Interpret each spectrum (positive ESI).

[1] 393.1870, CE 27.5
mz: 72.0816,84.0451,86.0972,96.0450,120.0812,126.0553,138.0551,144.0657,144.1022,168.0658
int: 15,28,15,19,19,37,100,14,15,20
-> C16H29N2O9+; most likely C16H28N2O9 as [M+H]+. No structure assigned. Estimated probability 0.95.
Structure candidates for C16H28N2O9 [M+H]+, most likely first: 10% CC(=O)NC1C(O)OC(CO)C(O)C1OC(C)C(=O)NC(C(=O)O)C(C)C (in silico); 3% CC(=O)NC(C=O)C(OC(C)C(=O)NC(C(=O)O)C(C)C)C(O)C(O)CO (in silico); 87% none of these
Assigned peaks: 168.0658 C8H10NO3+; 144.1022 C7H14NO2+; 144.0657 C6H10NO3+; 138.0551 C7H8NO2+; 126.0553 C6H8NO2+; 120.0812 C8H10N+; 96.0450 C5H6NO+; 86.0972 C5H12N+; 84.0451 C4H6NO+; 72.0816 C4H10N+

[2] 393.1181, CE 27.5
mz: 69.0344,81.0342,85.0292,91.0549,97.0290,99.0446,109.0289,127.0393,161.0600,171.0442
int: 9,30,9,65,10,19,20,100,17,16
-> Ion formula probably C19H21O9+. Estimated probability 0.75.
Assigned peaks: 171.0442 C11H7O2+; 161.0600 C10H9O2+; 127.0393 C6H7O3+; 109.0289 C6H5O2+; 99.0446 C5H7O2+; 97.0290 C5H5O2+; 91.0549 C7H7+; 85.0292 C4H5O2+; 81.0342 C5H5O+; 69.0344 C4H5O+

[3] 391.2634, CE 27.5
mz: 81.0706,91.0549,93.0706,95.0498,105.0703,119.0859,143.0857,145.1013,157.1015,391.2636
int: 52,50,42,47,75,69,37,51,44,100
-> Ion formula probably C27H35O2+. Estimated probability 0.81.
Assigned peaks: 391.2636 precursor; 157.1015 C12H13+; 145.1013 C11H13+; 143.0857 C11H11+; 119.0859 C9H11+; 105.0703 C8H9+; 95.0498 C6H7O+; 93.0706 C7H9+; 91.0549 C7H7+; 81.0706 C6H9+

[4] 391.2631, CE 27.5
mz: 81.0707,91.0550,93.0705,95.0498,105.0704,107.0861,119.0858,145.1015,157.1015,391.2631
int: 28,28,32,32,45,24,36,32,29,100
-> Ion formula probably C27H35O2+. Estimated probability 0.81.
Assigned peaks: 391.2631 precursor; 157.1015 C12H13+; 145.1015 C11H13+; 119.0858 C9H11+; 107.0861 C8H11+; 105.0704 C8H9+; 95.0498 C6H7O+; 93.0705 C7H9+; 91.0550 C7H7+; 81.0707 C6H9+

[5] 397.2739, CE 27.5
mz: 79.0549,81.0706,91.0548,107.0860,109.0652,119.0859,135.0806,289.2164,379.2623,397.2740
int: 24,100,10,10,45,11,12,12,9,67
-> Composition C26H37O3+; not identified further. Likely class: Steroids and steroid derivatives. Estimated probability 1.00.
Assigned peaks: 397.2740 precursor; 289.2164 C19H29O2+; 135.0806 C9H11O+; 119.0859 C9H11+; 109.0652 C7H9O+; 107.0860 C8H11+; 91.0548 C7H7+; 81.0706 C6H9+; 79.0549 C6H7+

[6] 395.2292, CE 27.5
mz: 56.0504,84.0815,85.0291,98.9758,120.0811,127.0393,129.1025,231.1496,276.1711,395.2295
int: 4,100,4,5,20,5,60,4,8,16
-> C19H31N4O5+; most likely C19H30N4O5 as [M+H]+. No structure assigned. Likely class: Polypeptides. Estimated probability 0.95.
Structure candidates for C19H30N4O5 [M+H]+, most likely first: 53% Lys-Thr-Phe, CC(O)C(NC(=O)C(N)CCCCN)C(=O)NC(Cc1ccccc1)C(=O)O; 47% none of these
Assigned peaks: 395.2295 precursor; 276.1711 C15H22N3O2+; 129.1025 C6H13N2O+; 127.0393 C6H7O3+; 120.0811 C8H10N+; 84.0815 C5H10N+

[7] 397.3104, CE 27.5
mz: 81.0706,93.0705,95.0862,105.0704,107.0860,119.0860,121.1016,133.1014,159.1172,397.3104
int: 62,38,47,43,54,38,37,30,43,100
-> Composition C27H41O2+; not identified further. Likely class: Steroids and steroid derivatives. Estimated probability 1.00.
Structure candidates, most likely first: 22% 3beta,7alpha-Dihydroxy-5-cholestenoate, CC(CCCC(C)C1CCC2C3C(O)C=C4CC(O)CCC4(C)C3CCC12C)C(=O)O as [M+H-2H2O]+; 4% CC(CCCC(C)C1CCC2C3C=CC4=CC(O)CCC4(C)C3CCC12C)C(=O)O as [M+H-H2O]+; 4% 3beta,4beta-dihydroxycholest-5-en-26-oate, CC(CCCC(C)C1CCC2C3CC=C4C(O)C(O)CCC4(C)C3CCC12C)C(=O)O as [M+H-2H2O]+; 70% none of these
Assigned peaks: 397.3104 precursor; 159.1172 C12H15+; 133.1014 C10H13+; 121.1016 C9H13+; 119.0860 C9H11+; 107.0860 C8H11+; 105.0704 C8H9+; 95.0862 C7H11+; 93.0705 C7H9+; 81.0706 C6H9+

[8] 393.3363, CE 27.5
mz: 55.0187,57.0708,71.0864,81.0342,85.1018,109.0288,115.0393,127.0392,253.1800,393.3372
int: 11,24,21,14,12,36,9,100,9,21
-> Composition C25H45O3+; not identified further. Estimated probability 0.99.
Assigned peaks: 393.3372 precursor; 253.1800 C15H25O3+; 127.0392 C6H7O3+; 115.0393 C5H7O3+; 109.0288 C6H5O2+; 85.1018 C6H13+; 81.0342 C5H5O+; 71.0864 C5H11+; 57.0708 C4H9+; 55.0187 C3H3O+

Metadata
Source given for the study: Arundina graminifolia
MS platform: Q Exactive
Study: Reference metabolome of Arundina graminifolia, several tissues, redundant spectra removed
